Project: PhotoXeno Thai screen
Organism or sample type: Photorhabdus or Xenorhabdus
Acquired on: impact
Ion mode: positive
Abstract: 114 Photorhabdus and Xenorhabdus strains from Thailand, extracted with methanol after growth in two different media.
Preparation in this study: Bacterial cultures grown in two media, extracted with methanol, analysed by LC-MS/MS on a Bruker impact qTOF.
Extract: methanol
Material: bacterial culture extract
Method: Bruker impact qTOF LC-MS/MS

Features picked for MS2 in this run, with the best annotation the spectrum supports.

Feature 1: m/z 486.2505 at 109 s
101.070 (17, C4H9N2O+), 115.087 (19, C5H11N2O+), 120.080 (13, C8H10N+), 129.102 (11, C6H13N2O+), 147.075 (10, C5H11N2O3+), 148.061 (11), 148.075 (12, C9H10NO+), 183.150 (28, C10H19N2O+), 187.107 (10, C8H15N2O3+), 198.124 (16), 211.143 (27, C11H19N2O2+), 217.133 (9, C13H17N2O+), 223.144 (11), 225.123 (9), 226.118 (65, C10H16N3O3+), 229.120 (9), 244.129 (16), 245.128 (13, C14H17N2O2+), 258.108 (30), 259.094 (33), 261.123 (30), 264.131 (9), 276.120 (28), 341.183 (11), 356.144 (16), 373.173 (100), 374.175 (20), 486.257 (63, C21H36N5O8+ (precursor))
Identity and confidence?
C21H36N5O8+; most likely C21H35N5O8 as [M+H]+. No structure assigned.
Ranked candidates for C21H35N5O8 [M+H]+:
- CCC(C)C(N)C(=O)N1CCCC1C(=O)NC(CCC(N)=O)C(=O)NC(CCC(=O)O)C(=O)O (in silico), p=0.07
- CC(C)CC(N)C(=O)N1CCCC1C(=O)NC(CCC(N)=O)C(=O)NC(CCC(=O)O)C(=O)O (in silico), p=0.04
- other, p=0.89

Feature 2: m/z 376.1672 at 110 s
95.059 (7, C5H7N2+), 102.054 (100, C4H8NO2+), 110.070 (8, C5H8N3+), 116.033 (6, C4H6NO3+), 116.069 (20, C5H10NO2+), 120.081 (13, C8H10N+), 121.076 (7, C7H9N2+), 122.070 (12, C6H8N3+), 129.065 (11, C5H9N2O2+), 130.050 (15, C5H8NO3+), 130.086 (9, C6H12NO2+), 132.102 (32, C6H14NO2+), 133.060 (8, C4H9N2O3+), 136.075 (25, C8H10NO+), 140.068 (6), 144.065 (13, C6H10NO3+), 150.064 (10, C7H8N3O+), 171.076 (10, C7H11N2O3+), 172.060 (13, C7H10NO4+), 182.045 (18, C8H8NO4+), 197.128 (21, C10H17N2O2+), 199.071 (16, C8H11N2O4+), 217.083 (56), 217.107 (12, C10H17O5+), 229.121 (7), 245.076 (19, C9H13N2O6+), 294.143 (9, C14H20N3O4+ (loss of CH6O4)), 341.214 (8)
What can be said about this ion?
C15H26N3O8+; most likely C15H25N3O8 as [M+H]+. No structure assigned.
Ranked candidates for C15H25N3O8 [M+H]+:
- Asp-Glu-Ile, CCC(C)C(NC(=O)C(CCC(=O)O)NC(=O)C(N)CC(=O)O)C(=O)O, p=0.07
- Asp-Glu-Leu, CC(C)CC(NC(=O)C(CCC(=O)O)NC(=O)C(N)CC(=O)O)C(=O)O, p=0.06
- other, p=0.87

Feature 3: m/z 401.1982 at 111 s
98.059 (5, C5H8NO+), 110.070 (3), 114.055 (3), 116.070 (100, C5H10NO2+), 117.073 (9), 120.081 (4), 129.103 (3), 133.061 (3), 141.102 (4, C7H13N2O+), 142.049 (5, C6H8NO3+), 144.065 (13, C6H10NO3+), 159.077 (74, C6H11N2O3+), 160.081 (6), 164.108 (4), 171.111 (4, C8H15N2O2+), 175.035 (4), 187.071 (57, C7H11N2O4+), 188.074 (6), 211.108 (5), 215.101 (3), 215.139 (15, C10H19N2O3+), 241.120 (9), 258.148 (4, C16H20NO2+), 261.125 (3), 286.142 (8), 287.144 (4)
Which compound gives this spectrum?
C17H29N4O7+; most likely C17H28N4O7 as [M+H]+. No structure assigned. Class: Carboxylic acids and derivatives.

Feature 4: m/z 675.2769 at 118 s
157.097 (7, C7H13N2O2+), 185.092 (16, C8H13N2O3+), 217.082 (3), 227.067 (4), 235.092 (12), 245.077 (17), 314.135 (4), 332.146 (100), 333.148 (14), 344.146 (3), 675.282 (6, C27H43N6O14+ (precursor))
Identity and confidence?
Ion formula C27H43N6O14+; adduct and structure open.

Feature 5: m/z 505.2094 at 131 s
102.054 (100, C4H8NO2+), 129.065 (23, C5H9N2O2+), 130.049 (24, C5H8NO3+), 132.101 (38, C6H14NO2+), 133.060 (19, C4H9N2O3+), 139.050 (12, C6H7N2O2+), 181.062 (24), 182.045 (13, C8H8NO4+), 197.128 (27, C10H17N2O2+), 199.071 (27, C8H11N2O4+), 211.108 (10), 217.082 (40, C8H13N2O5+), 227.066 (69, C9H11N2O5+), 227.103 (14), 243.134 (47, C11H19N2O4+), 244.093 (16), 244.130 (9), 245.077 (61), 261.145 (11), 265.154 (12, C14H21N2O3+), 310.102 (14), 328.115 (44), 344.184 (16), 356.109 (52), 374.120 (27), 423.188 (11), 487.202 (11, C20H31N4O10+ (loss of H2O)), 505.214 (26, C20H33N4O11+ (precursor))
Best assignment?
C20H33N4O11+; most likely C20H32N4O11 as [M+H]+. No structure assigned.

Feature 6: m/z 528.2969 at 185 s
171.113 (10, C8H15N2O2+), 181.097 (3), 183.149 (75, C10H19N2O+), 184.152 (11), 199.108 (15, C9H15N2O3+), 201.124 (4), 211.144 (61, C11H19N2O2+), 212.147 (9), 215.139 (11, C10H19N2O3+), 217.118 (100, C9H17N2O4+), 218.121 (10), 244.128 (14, C10H18N3O4+), 251.113 (8), 251.138 (4), 268.166 (8), 294.182 (4), 300.155 (6, C13H22N3O5+), 312.192 (56, C15H26N3O4+), 313.194 (10), 318.166 (45), 319.169 (9), 341.218 (5), 510.292 (4), 528.302 (41, C24H42N5O8+ (precursor))
Annotation?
C24H42N5O8+; most likely C24H41N5O8 as [M+H]+. No structure assigned.
Ranked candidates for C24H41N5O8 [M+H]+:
- CC(C)CC(NC(=O)C1CCCN1)C(=O)NC(C(=O)N1CCCC1C(=O)NC(C(=O)O)C(C)O)C(C)O (in silico), p=0.13
- CCC(C)C(NC(=O)C1CCCN1)C(=O)NC(C(=O)N1CCCC1C(=O)NC(C(=O)O)C(C)O)C(C)O (in silico), p=0.05
- other, p=0.82

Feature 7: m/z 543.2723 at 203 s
115.086 (11, C5H11N2O+), 143.118 (7, C7H15N2O+), 157.097 (5, C7H13N2O2+), 198.124 (8), 226.119 (35), 227.121 (4), 241.083 (4), 244.129 (5), 258.108 (12), 259.093 (10), 276.119 (12), 356.145 (11), 373.172 (100), 374.175 (17), 543.279 (3, C23H39N6O9+ (precursor))
Identity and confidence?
C23H39N6O9+; most likely C23H38N6O9 as [M+H]+. No structure assigned.
Ranked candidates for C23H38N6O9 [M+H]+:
- CCC(C)C(NC(=O)CN)C(=O)N1CCCC1C(=O)NC(CCC(N)=O)C(=O)NC(CCC(=O)O)C(=O)O (in silico), p=0.12
- CC(C)CC(NC(=O)CN)C(=O)N1CCCC1C(=O)NC(CCC(N)=O)C(=O)NC(CCC(=O)O)C(=O)O (in silico), p=0.09
- other, p=0.79

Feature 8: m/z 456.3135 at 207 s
101.107 (22, C5H13N2+), 102.054 (9, C4H8NO2+), 116.070 (64, C5H10NO2+), 129.102 (100, C6H13N2O+), 153.138 (11, C9H17N2+), 169.134 (16, C9H17N2O+), 181.096 (7, C9H13N2O2+), 181.133 (14, C10H17N2O+), 183.150 (32, C10H19N2O+), 187.108 (10, C8H15N2O3+), 197.129 (14), 197.165 (42, C11H21N2O+), 198.167 (9), 200.176 (16), 209.128 (18, C11H17N2O2+), 210.159 (11, C11H20N3O+), 211.144 (13), 215.139 (28, C10H19N2O3+), 228.172 (20), 229.155 (62), 230.157 (9), 313.261 (22), 323.245 (20, C17H31N4O2+), 324.228 (7, C17H30N3O3+), 341.255 (54, C17H33N4O3+), 342.259 (12), 358.196 (9), 456.318 (44, C22H42N5O5+ (precursor))
Which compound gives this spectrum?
C22H42N5O5+; most likely C22H41N5O5 as [M+H]+. No structure assigned.
